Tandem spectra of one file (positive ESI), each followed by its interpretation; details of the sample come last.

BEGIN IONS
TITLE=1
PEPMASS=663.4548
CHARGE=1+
495.2656 999 C30H40O4P+
439.2030 778 C26H32O4P+
383.1404 454 C22H24O4P+
551.3293 383 C34H48O4P+
607.3917 247 C38H56O4P+ loss of C4H8
496.2686 204
327.0785 169 C18H16O4P+
57.0703 140
440.2058 136
552.3327 107
663.4524 87 C42H64O4P+ (precursor)
384.1416 41
608.3929 34
434.0087 21
END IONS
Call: C42H63O4P, seen as [M+H]+. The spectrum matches Tris(2,4-di-tert-butylphenyl)phosphate, c1(OP(=O)(Oc2ccc(C(C)(C)C)cc2C(C)(C)C)Oc2ccc(C(C)(C)C)cc2C(C)(C)C)ccc(C(C)(C)C)cc1C(C)(C)C (MSI level 2). Retention 0.2 min.

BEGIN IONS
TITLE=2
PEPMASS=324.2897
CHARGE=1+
62.0603 999 C2H8NO+
276.9956 664
165.0660 349
95.0856 241 C7H11+
324.2901 225 C20H38NO2+ (precursor)
81.0699 223 C6H9+
69.0700 173 C5H9+
57.0702 166 C4H9+
109.1012 164 C8H13+
83.0856 152 C6H11+
276.0018 144
71.0856 125 C5H11+
67.0544 121 C5H7+
97.1012 115 C7H13+
121.1012 92 C9H13+
259.9939 87
85.1010 82 C6H13+
135.1169 81 C10H15+
107.0855 73 C8H11+
306.2780 67
243.0030 65
149.1324 63 C11H17+
END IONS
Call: [M+H]+ of NAE 18:2, C20H37NO2 (rule-based lipid annotation). Retention 0.2 min.

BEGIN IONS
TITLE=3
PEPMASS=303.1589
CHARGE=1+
303.1596 999 C18H23O4+ (precursor)
95.0492 501 C6H7O+
191.0704 299 C11H11O3+
248.1041 152 C14H16O4+•
81.0698 131 C6H9+
181.0499 127 C9H9O4+
113.0599 124 C6H9O2+
58.0654 123
285.1490 121 C18H21O3+ loss of H2O
67.0545 107 C5H7+
95.0855 96 C7H11+
107.0855 92 C8H11+
133.1013 86 C10H13+
165.0547 82 C9H9O3+
163.1120 82 C11H15O+
235.0963 81 C13H15O4+ loss of C5H8
69.0701 79 C5H9+
79.0545 74 C6H7+
130.0415 72 C9H6O+•
285.1849 69
134.0967 67
109.1014 66 C8H13+
END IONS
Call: Ion formula C18H23O4+; adduct and structure open. Retention 0.2 min.

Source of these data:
Source: Alternaria
MS platform: Q Exactive
Material: fungal culture extract
Time: 3 weeks
Extract: ethyl acetate
Method: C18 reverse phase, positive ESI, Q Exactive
Project: Chemical and Genetic Fungal Diversity
